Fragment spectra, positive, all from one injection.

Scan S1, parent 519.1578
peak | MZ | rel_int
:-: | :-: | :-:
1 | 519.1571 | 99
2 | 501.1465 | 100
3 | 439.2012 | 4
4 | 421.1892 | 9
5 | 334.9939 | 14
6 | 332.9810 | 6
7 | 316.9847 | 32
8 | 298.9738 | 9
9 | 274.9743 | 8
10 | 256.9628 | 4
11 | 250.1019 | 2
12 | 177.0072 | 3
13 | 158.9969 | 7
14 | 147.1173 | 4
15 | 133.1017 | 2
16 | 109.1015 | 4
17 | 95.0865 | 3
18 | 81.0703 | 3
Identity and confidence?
Unknown. RT = 6.1 min

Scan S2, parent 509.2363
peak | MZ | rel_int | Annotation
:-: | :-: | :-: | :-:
1 | 509.2350 | 100 | precursor
2 | 491.2246 | 62 | C24H36NaO9+ loss of H2O
3 | 465.2462 | 36 | C23H38NaO8+ loss of CO2
4 | 447.2354 | 19 | C23H36NaO7+ loss of CH2O3
5 | 423.2353 | 6 | C21H36NaO7+ loss of C3H2O3
6 | 405.2248 | 4 | C21H34NaO6+
7 | 289.0528 | 45 | C9H14NaO9+
8 | 287.0372 | 9 | C9H12NaO9+
9 | 283.1544 | 2 | 
10 | 271.0435 | 4 | C9H12NaO8+
11 | 261.1822 | 5 | C15H26NaO2+
12 | 245.0627 | 4 | C8H14NaO7+
13 | 243.0472 | 2 | C8H12NaO7+
14 | 227.1296 | 3 | 
15 | 209.1169 | 2 | 
16 | 203.0537 | 1 | 
17 | 185.0426 | 1 | 
18 | 109.1017 | 1 | 
Which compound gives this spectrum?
C24H38NaO10+; most likely C24H38O10 as [M+Na]+. No structure assigned. RT = 6.1 min

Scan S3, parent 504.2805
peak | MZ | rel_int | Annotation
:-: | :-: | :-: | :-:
1 | 203.1794 | 100 | C15H23+
2 | 161.1323 | 16 | C12H17+
3 | 159.0287 | 21 | C6H7O5+
4 | 147.1168 | 40 | C11H15+
5 | 145.0495 | 21 | C6H9O4+
6 | 135.1170 | 19 | C10H15+
7 | 133.1015 | 20 | C10H13+
8 | 127.0391 | 53 | C6H7O3+
9 | 119.0858 | 20 | C9H11+
10 | 109.1014 | 44 | C8H13+
11 | 109.0287 | 22 | C6H5O2+
12 | 107.0858 | 39 | C8H11+
13 | 105.0701 | 19 | C8H9+
14 | 105.0186 | 20 | C3H5O4+
15 | 95.0859 | 42 | C7H11+
16 | 93.0703 | 17 | C7H9+
17 | 85.0289 | 44 | C4H5O2+
18 | 81.0704 | 25 | C6H9+
Best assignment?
C24H42NO10+; most likely C24H38O10 as [M+NH4]+. No structure assigned. Likely class: Prenol lipids. RT = 6.1 min

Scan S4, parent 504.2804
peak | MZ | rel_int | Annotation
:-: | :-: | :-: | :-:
1 | 203.1795 | 100 | C15H23+
2 | 161.1327 | 17 | C12H17+
3 | 159.0287 | 19 | C6H7O5+
4 | 147.1165 | 30 | C11H15+
5 | 145.0497 | 18 | C6H9O4+
6 | 135.1167 | 16 | C10H15+
7 | 127.0391 | 51 | C6H7O3+
8 | 119.0858 | 18 | C9H11+
9 | 109.1015 | 41 | C8H13+
10 | 109.0286 | 24 | C6H5O2+
11 | 107.0858 | 43 | C8H11+
12 | 105.0700 | 17 | C8H9+
13 | 105.0187 | 18 | C3H5O4+
14 | 97.0288 | 16 | C5H5O2+
15 | 95.0860 | 38 | C7H11+
16 | 93.0703 | 18 | C7H9+
17 | 85.0289 | 38 | C4H5O2+
18 | 81.0705 | 26 | C6H9+
What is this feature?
C24H42NO10+; most likely C24H38O10 as [M+NH4]+. No structure assigned. Likely class: Prenol lipids. RT = 6.1 min

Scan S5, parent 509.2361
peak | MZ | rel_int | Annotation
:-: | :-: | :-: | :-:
1 | 509.2343 | 100 | precursor
2 | 491.2238 | 78 | C24H36NaO9+ loss of H2O
3 | 468.4781 | 3 | 
4 | 465.2451 | 32 | C23H38NaO8+ loss of CO2
5 | 447.2339 | 18 | C23H36NaO7+ loss of CH2O3
6 | 423.2335 | 7 | 
7 | 405.2248 | 4 | C21H34NaO6+
8 | 393.3315 | 3 | 
9 | 289.0532 | 23 | C9H14NaO9+
10 | 287.0367 | 8 | C9H12NaO9+
11 | 271.0428 | 3 | C9H12NaO8+
12 | 266.9992 | 3 | 
13 | 261.1821 | 5 | C15H26NaO2+
14 | 227.1264 | 6 | C10H20NaO4+
15 | 220.0296 | 3 | 
16 | 163.1108 | 5 | 
17 | 135.1168 | 3 | C10H15+
18 | 95.0862 | 3 | C7H11+
Identity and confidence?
C24H38NaO10+; most likely C24H38O10 as [M+Na]+. No structure assigned. RT = 6.1 min

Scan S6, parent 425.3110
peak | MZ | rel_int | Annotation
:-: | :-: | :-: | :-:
1 | 233.1732 | 2 | 
2 | 175.1329 | 14 | C9H19O3+
3 | 117.0912 | 45 | C6H13O2+
4 | 115.0756 | 2 | C6H11O2+
5 | 101.0963 | 2 | 
6 | 99.0807 | 3 | C6H11O+
7 | 59.0499 | 100 | C3H7O+
8 | 57.0343 | 7 | C3H5O+
Which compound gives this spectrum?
C21H44O8, seen as [M+H]+. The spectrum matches PPG (7), CC(O)COC(C)COC(C)COC(C)COC(C)COC(C)COC(C)CO (MSI level 2). Compound class: Organic oxygen compounds > Organooxygen compounds. RT = 6.2 min

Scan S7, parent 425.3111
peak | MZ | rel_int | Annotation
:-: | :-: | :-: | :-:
1 | 233.1738 | 2 | C12H25O4+
2 | 175.1328 | 13 | C9H19O3+
3 | 117.0912 | 45 | C6H13O2+
4 | 115.0757 | 3 | C6H11O2+
5 | 101.0965 | 3 | 
6 | 99.0810 | 2 | C6H11O+
7 | 59.0499 | 100 | C3H7O+
8 | 57.0343 | 7 | C3H5O+
Best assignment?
Level 2: PPG (7) | C21H44O8 | [M+H]+ | CC(O)COC(C)COC(C)COC(C)COC(C)COC(C)COC(C)CO. Compound class: Organic oxygen compounds / Organooxygen compounds. RT = 6.2 min

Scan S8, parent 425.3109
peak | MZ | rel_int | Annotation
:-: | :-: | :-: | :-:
1 | 233.1728 | 2 | 
2 | 175.1331 | 11 | C9H19O3+
3 | 117.0912 | 44 | C6H13O2+
4 | 115.0757 | 4 | C6H11O2+
5 | 101.0964 | 2 | 
6 | 99.0809 | 3 | C6H11O+
7 | 59.0499 | 100 | C3H7O+
8 | 57.0343 | 10 | C3H5O+
Annotation?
PPG (7), C21H44O8, [M+H]+, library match (level 2). SMILES CC(O)COC(C)COC(C)COC(C)COC(C)COC(C)COC(C)CO. Compound class: Organic oxygen compounds / Organooxygen compounds. RT = 6.2 min

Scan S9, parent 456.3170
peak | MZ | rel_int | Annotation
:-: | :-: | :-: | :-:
1 | 439.2876 | 2 | 
2 | 336.7000 | 3 | 
3 | 336.6642 | 3 | 
4 | 189.1121 | 5 | C9H17O4+
5 | 175.1335 | 7 | C9H19O3+
6 | 131.0703 | 100 | C6H11O3+
7 | 117.0910 | 11 | C6H13O2+
8 | 115.0755 | 3 | 
9 | 103.0758 | 8 | C5H11O2+
10 | 59.0499 | 34 | C3H7O+
What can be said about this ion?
C21H46NO9+; most likely C21H42O9 as [M+NH4]+. No structure assigned. Likely class: Organooxygen compounds. RT = 6.2 min.
Candidates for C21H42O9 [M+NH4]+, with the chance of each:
CC(O)COC(C)COC(C)COC(C)COC(C)COC(C)COC(C)C(=O)O (in silico): 0.15
CC(O)COC(C)COC(C)COC(C)COC(C)COC(C)COCCC(=O)O: 0.05
something else: 0.80

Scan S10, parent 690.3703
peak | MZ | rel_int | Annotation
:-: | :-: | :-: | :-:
1 | 493.2797 | 100 | C27H41O8+
2 | 475.2689 | 28 | 
3 | 285.1701 | 87 | C15H25O5+
4 | 283.1540 | 94 | C15H23O5+
5 | 267.1586 | 36 | C15H23O4+
6 | 228.1232 | 8 | C11H18NO4+
7 | 227.1275 | 97 | C12H19O4+
8 | 211.1327 | 75 | C12H19O3+
9 | 193.1230 | 41 | C12H17O2+
10 | 181.1238 | 9 | 
11 | 168.0492 | 7 | 
12 | 163.1115 | 19 | C11H15O+
13 | 121.1010 | 7 | C9H13+
14 | 95.0498 | 10 | C6H7O+
15 | 87.0777 | 7 | 
Best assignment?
C33H56NO14+; most likely C33H52O14 as [M+NH4]+. No structure assigned. RT = 6.2 min

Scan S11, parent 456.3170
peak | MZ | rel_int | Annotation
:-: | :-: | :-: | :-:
1 | 189.1123 | 5 | C9H17O4+
2 | 175.1323 | 3 | 
3 | 131.0703 | 100 | C6H11O3+
4 | 117.0911 | 10 | C6H13O2+
5 | 115.0759 | 2 | 
6 | 103.0757 | 12 | C5H11O2+
7 | 59.0499 | 39 | C3H7O+
What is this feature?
C21H46NO9+; most likely C21H42O9 as [M+NH4]+. No structure assigned. Likely class: Organooxygen compounds. RT = 6.3 min.
Candidates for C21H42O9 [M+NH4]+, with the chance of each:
CC(O)COC(C)COC(C)COC(C)COC(C)COC(C)COC(C)C(=O)O (in silico): 0.15
CC(O)COC(C)COC(C)COC(C)COC(C)COC(C)COCCC(=O)O: 0.05
something else: 0.80

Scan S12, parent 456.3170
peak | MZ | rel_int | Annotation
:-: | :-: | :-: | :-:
1 | 439.2904 | 2 | 
2 | 189.1120 | 5 | C9H17O4+
3 | 175.1331 | 3 | 
4 | 131.0703 | 100 | C6H11O3+
5 | 117.0912 | 8 | C6H13O2+
6 | 103.0757 | 11 | C5H11O2+
7 | 59.0499 | 39 | C3H7O+
Annotation?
C21H46NO9+; most likely C21H42O9 as [M+NH4]+. No structure assigned. Likely class: Organooxygen compounds. RT = 6.3 min.
Candidates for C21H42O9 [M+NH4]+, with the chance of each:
CC(O)COC(C)COC(C)COC(C)COC(C)COC(C)COC(C)C(=O)O (in silico): 0.15
CC(O)COC(C)COC(C)COC(C)COC(C)COC(C)COCCC(=O)O: 0.05
something else: 0.80

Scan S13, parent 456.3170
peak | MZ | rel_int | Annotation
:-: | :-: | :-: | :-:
1 | 439.2924 | 3 | 
2 | 189.1115 | 5 | C9H17O4+
3 | 175.1330 | 3 | 
4 | 131.0703 | 100 | C6H11O3+
5 | 117.0911 | 9 | C6H13O2+
6 | 115.0756 | 2 | 
7 | 103.0756 | 12 | C5H11O2+
8 | 59.0499 | 38 | C3H7O+
Identity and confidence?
C21H46NO9+; most likely C21H42O9 as [M+NH4]+. No structure assigned. Likely class: Organooxygen compounds. RT = 6.3 min.
Candidates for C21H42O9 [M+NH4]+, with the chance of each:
CC(O)COC(C)COC(C)COC(C)COC(C)COC(C)COC(C)C(=O)O (in silico): 0.15
CC(O)COC(C)COC(C)COC(C)COC(C)COC(C)COCCC(=O)O: 0.05
something else: 0.80

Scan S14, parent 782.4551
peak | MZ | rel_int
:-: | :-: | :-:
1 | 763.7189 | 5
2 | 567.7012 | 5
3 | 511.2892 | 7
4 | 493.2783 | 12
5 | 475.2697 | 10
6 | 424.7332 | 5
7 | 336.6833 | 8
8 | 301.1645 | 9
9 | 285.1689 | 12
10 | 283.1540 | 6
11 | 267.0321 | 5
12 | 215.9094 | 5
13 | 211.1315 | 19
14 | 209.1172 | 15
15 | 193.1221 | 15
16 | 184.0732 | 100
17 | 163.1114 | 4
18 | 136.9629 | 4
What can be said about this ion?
Unassigned. RT = 6.3 min

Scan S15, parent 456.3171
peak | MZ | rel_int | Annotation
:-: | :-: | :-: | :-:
1 | 189.1117 | 6 | C9H17O4+
2 | 175.1325 | 3 | 
3 | 131.0703 | 100 | C6H11O3+
4 | 117.0911 | 8 | C6H13O2+
5 | 115.0756 | 3 | 
6 | 103.0757 | 12 | C5H11O2+
7 | 59.0499 | 40 | C3H7O+
What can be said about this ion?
C21H46NO9+; most likely C21H42O9 as [M+NH4]+. No structure assigned. Likely class: Organooxygen compounds. RT = 6.3 min.
Candidates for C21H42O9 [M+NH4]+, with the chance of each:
CC(O)COC(C)COC(C)COC(C)COC(C)COC(C)COC(C)C(=O)O (in silico): 0.15
CC(O)COC(C)COC(C)COC(C)COC(C)COC(C)COCCC(=O)O: 0.05
something else: 0.80

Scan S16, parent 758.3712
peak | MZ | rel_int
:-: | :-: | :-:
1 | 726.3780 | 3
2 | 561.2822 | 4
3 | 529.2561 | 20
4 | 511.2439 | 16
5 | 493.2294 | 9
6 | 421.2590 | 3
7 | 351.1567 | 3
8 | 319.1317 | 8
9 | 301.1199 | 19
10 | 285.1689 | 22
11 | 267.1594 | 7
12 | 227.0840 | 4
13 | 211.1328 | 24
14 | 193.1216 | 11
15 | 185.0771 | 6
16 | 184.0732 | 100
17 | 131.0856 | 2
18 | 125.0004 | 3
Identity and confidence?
Unknown. RT = 6.3 min

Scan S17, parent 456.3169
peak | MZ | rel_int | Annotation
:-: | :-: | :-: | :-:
1 | 439.2885 | 2 | 
2 | 247.1544 | 2 | 
3 | 189.1118 | 7 | C9H17O4+
4 | 175.1331 | 3 | 
5 | 131.0703 | 100 | C6H11O3+
6 | 117.0911 | 7 | C6H13O2+
7 | 115.0753 | 4 | 
8 | 103.0758 | 12 | C5H11O2+
9 | 59.0499 | 41 | C3H7O+
Which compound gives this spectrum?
C21H46NO9+; most likely C21H42O9 as [M+NH4]+. No structure assigned. Likely class: Organooxygen compounds. RT = 6.3 min.
Candidates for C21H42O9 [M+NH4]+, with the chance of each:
CC(O)COC(C)COC(C)COC(C)COC(C)COC(C)COC(C)C(=O)O (in silico): 0.15
CC(O)COC(C)COC(C)COC(C)COC(C)COC(C)COCCC(=O)O: 0.05
something else: 0.80

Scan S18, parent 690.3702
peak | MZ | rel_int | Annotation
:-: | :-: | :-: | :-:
1 | 544.5314 | 4 | 
2 | 493.2793 | 100 | C27H41O8+
3 | 493.2067 | 5 | 
4 | 475.2709 | 16 | 
5 | 285.1697 | 56 | C15H25O5+
6 | 283.1542 | 62 | C15H23O5+
7 | 267.1593 | 16 | C15H23O4+
8 | 227.1269 | 5 | C12H19O4+
9 | 211.1326 | 70 | C12H19O3+
10 | 209.1165 | 6 | C12H17O3+
11 | 193.1222 | 41 | C12H17O2+
12 | 191.1063 | 4 | C12H15O2+
13 | 175.1117 | 7 | C12H15O+
14 | 163.1119 | 12 | C11H15O+
15 | 145.1010 | 4 | C11H13+
16 | 133.1020 | 4 | C10H13+
17 | 83.0861 | 5 | C6H11+
18 | 81.0342 | 9 | C5H5O+
Which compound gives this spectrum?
C33H56NO14+; most likely C33H52O14 as [M+NH4]+. No structure assigned. RT = 6.4 min

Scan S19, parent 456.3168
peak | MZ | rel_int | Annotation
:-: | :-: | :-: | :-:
1 | 415.2161 | 4 | 
2 | 189.1123 | 6 | C9H17O4+
3 | 175.1334 | 4 | C9H19O3+
4 | 131.0703 | 100 | C6H11O3+
5 | 117.0914 | 10 | C6H13O2+
6 | 115.0756 | 6 | C6H11O2+
7 | 103.0758 | 15 | C5H11O2+
8 | 59.0499 | 46 | C3H7O+
Annotation?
C21H46NO9+; most likely C21H42O9 as [M+NH4]+. No structure assigned. Likely class: Organooxygen compounds. RT = 6.4 min.
Candidates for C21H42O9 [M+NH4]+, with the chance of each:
CC(O)COC(C)COC(C)COC(C)COC(C)COC(C)COC(C)C(=O)O (in silico): 0.15
CC(O)COC(C)COC(C)COC(C)COC(C)COC(C)COCCC(=O)O: 0.05
something else: 0.80

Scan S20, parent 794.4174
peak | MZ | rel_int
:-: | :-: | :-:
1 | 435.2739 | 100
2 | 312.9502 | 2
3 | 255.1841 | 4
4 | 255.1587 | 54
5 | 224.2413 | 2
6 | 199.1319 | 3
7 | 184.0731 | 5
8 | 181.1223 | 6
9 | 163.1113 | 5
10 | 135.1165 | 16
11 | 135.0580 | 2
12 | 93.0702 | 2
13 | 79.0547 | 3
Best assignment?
No confident match or formula. RT = 6.5 min

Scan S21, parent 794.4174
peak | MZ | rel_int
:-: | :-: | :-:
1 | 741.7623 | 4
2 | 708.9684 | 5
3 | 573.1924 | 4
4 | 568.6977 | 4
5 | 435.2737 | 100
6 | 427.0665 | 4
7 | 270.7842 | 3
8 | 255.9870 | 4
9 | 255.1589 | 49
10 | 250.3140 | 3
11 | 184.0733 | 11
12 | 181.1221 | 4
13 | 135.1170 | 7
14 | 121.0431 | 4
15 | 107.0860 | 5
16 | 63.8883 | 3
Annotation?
No confident match or formula. RT = 6.5 min

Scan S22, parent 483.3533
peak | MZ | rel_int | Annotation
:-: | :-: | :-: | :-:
1 | 345.7982 | 3 | 
2 | 233.1751 | 3 | C12H25O4+
3 | 175.1328 | 10 | C9H19O3+
4 | 155.1403 | 3 | 
5 | 117.0913 | 43 | C6H13O2+
6 | 115.0760 | 3 | C6H11O2+
7 | 59.0499 | 100 | C3H7O+
8 | 57.0343 | 8 | C3H5O+
What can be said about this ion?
Neutral formula C24H50O9 ([M+H]+); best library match PPG (8), SMILES CC(O)COC(C)COC(C)COC(C)COC(C)COC(C)COC(C)COC(C)CO. Class: Organic oxygen compounds > Organooxygen compounds. RT = 6.6 min

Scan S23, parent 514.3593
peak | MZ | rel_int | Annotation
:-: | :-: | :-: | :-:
1 | 411.8627 | 2 | 
2 | 336.7690 | 4 | 
3 | 336.7304 | 5 | 
4 | 336.6936 | 3 | 
5 | 189.1122 | 4 | C9H17O4+
6 | 175.1335 | 4 | 
7 | 161.1174 | 2 | 
8 | 131.0704 | 100 | C6H11O3+
9 | 117.0911 | 12 | C6H13O2+
10 | 103.0757 | 7 | C5H11O2+
11 | 82.8938 | 2 | 
12 | 59.0499 | 45 | C3H7O+
13 | 57.0344 | 3 | 
Best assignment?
C24H52NO10+; most likely C24H48O10 as [M+NH4]+. No structure assigned. RT = 6.7 min.
Candidates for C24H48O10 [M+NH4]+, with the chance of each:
CC(O)COC(C)COC(C)COC(C)COC(C)COC(C)COC(C)COC(C)C(=O)O (in silico): 0.16
CC(O)COC(C)COC(C)COC(C)C(=O)OC(C)COC(C)COC(C)COC(C)CO: 0.08
CC(O)COC(C)COC(C)COC(C)COC(C)COC(C)COC(C)COCCC(=O)O: 0.04
something else: 0.72

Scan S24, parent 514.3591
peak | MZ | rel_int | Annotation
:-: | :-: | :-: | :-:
1 | 189.1123 | 6 | C9H17O4+
2 | 175.1330 | 5 | C9H19O3+
3 | 131.0703 | 100 | C6H11O3+
4 | 117.0914 | 10 | C6H13O2+
5 | 103.0757 | 9 | C5H11O2+
6 | 59.0499 | 40 | C3H7O+
Identity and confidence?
C24H52NO10+; most likely C24H48O10 as [M+NH4]+. No structure assigned. RT = 6.7 min.
Candidates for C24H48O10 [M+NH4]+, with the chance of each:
CC(O)COC(C)COC(C)COC(C)COC(C)COC(C)COC(C)COC(C)C(=O)O (in silico): 0.16
CC(O)COC(C)COC(C)COC(C)C(=O)OC(C)COC(C)COC(C)COC(C)CO: 0.08
CC(O)COC(C)COC(C)COC(C)COC(C)COC(C)COC(C)COCCC(=O)O: 0.04
something else: 0.72

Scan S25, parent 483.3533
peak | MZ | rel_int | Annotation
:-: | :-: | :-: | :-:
1 | 451.3037 | 3 | 
2 | 233.1735 | 2 | 
3 | 175.1332 | 11 | C9H19O3+
4 | 117.0912 | 48 | C6H13O2+
5 | 101.0965 | 4 | C6H13O+
6 | 99.0806 | 4 | C6H11O+
7 | 95.9611 | 3 | 
8 | 59.0499 | 100 | C3H7O+
9 | 57.0343 | 7 | C3H5O+
What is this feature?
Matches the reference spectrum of PPG (8). Formula C24H50O9, ion [M+H]+, structure CC(O)COC(C)COC(C)COC(C)COC(C)COC(C)COC(C)COC(C)CO. Class: Organic oxygen compounds / Organooxygen compounds. RT = 6.7 min

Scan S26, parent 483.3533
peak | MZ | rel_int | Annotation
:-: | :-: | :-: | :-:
1 | 435.7760 | 3 | 
2 | 373.7451 | 3 | 
3 | 371.1499 | 3 | 
4 | 289.3281 | 3 | 
5 | 185.9000 | 3 | 
6 | 175.1328 | 17 | C9H19O3+
7 | 117.0911 | 52 | C6H13O2+
8 | 115.0759 | 4 | C6H11O2+
9 | 110.9358 | 2 | 
10 | 101.0965 | 3 | C6H13O+
11 | 99.0814 | 4 | C6H11O+
12 | 91.8977 | 3 | 
13 | 65.9566 | 2 | 
14 | 65.0469 | 2 | 
15 | 59.0499 | 100 | C3H7O+
16 | 57.0343 | 7 | C3H5O+
What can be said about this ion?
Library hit: PPG (8); C24H50O9; [M+H]+; C(OC(C)COC(C)CO)C(C)OCC(C)OCC(C)OCC(C)OCC(C)OCC(C)O. (Organooxygen compounds). RT = 6.7 min

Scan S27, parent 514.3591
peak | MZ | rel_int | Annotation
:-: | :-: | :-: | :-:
1 | 247.1538 | 2 | 
2 | 189.1120 | 6 | C9H17O4+
3 | 175.1331 | 4 | 
4 | 131.0703 | 100 | C6H11O3+
5 | 117.0913 | 7 | C6H13O2+
6 | 103.0757 | 11 | C5H11O2+
7 | 59.0499 | 36 | C3H7O+
Best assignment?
C24H52NO10+; most likely C24H48O10 as [M+NH4]+. No structure assigned. RT = 6.7 min.
Candidates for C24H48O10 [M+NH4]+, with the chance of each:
CC(O)COC(C)COC(C)COC(C)COC(C)COC(C)COC(C)COC(C)C(=O)O (in silico): 0.16
CC(O)COC(C)COC(C)COC(C)C(=O)OC(C)COC(C)COC(C)COC(C)CO: 0.08
CC(O)COC(C)COC(C)COC(C)COC(C)COC(C)COC(C)COCCC(=O)O: 0.04
something else: 0.72

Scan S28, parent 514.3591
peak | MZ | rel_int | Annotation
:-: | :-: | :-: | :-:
1 | 189.1120 | 5 | C9H17O4+
2 | 175.1327 | 3 | 
3 | 131.0703 | 100 | C6H11O3+
4 | 117.0913 | 9 | C6H13O2+
5 | 103.0757 | 11 | C5H11O2+
6 | 59.0499 | 39 | C3H7O+
Best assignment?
C24H52NO10+; most likely C24H48O10 as [M+NH4]+. No structure assigned. RT = 6.7 min.
Candidates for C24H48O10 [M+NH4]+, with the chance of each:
CC(O)COC(C)COC(C)COC(C)COC(C)COC(C)COC(C)COC(C)C(=O)O (in silico): 0.16
CC(O)COC(C)COC(C)COC(C)C(=O)OC(C)COC(C)COC(C)COC(C)CO: 0.08
CC(O)COC(C)COC(C)COC(C)COC(C)COC(C)COC(C)COCCC(=O)O: 0.04
something else: 0.72

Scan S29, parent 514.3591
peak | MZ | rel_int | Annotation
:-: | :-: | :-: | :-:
1 | 189.1120 | 6 | C9H17O4+
2 | 175.1330 | 3 | 
3 | 131.0703 | 100 | C6H11O3+
4 | 117.0911 | 9 | C6H13O2+
5 | 103.0757 | 10 | C5H11O2+
6 | 59.0499 | 41 | C3H7O+
What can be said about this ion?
C24H52NO10+; most likely C24H48O10 as [M+NH4]+. No structure assigned. RT = 6.7 min.
Candidates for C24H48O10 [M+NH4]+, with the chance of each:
CC(O)COC(C)COC(C)COC(C)COC(C)COC(C)COC(C)COC(C)C(=O)O (in silico): 0.16
CC(O)COC(C)COC(C)COC(C)C(=O)OC(C)COC(C)COC(C)COC(C)CO: 0.08
CC(O)COC(C)COC(C)COC(C)COC(C)COC(C)COC(C)COCCC(=O)O: 0.04
something else: 0.72

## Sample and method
Organism or sample type: Malvaviscus arboreus
MS platform: Orbitrap Fusion
Material: leaf
Setting: botanical garden, adult live plants
Data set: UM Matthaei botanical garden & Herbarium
Keywords: Plant peptides
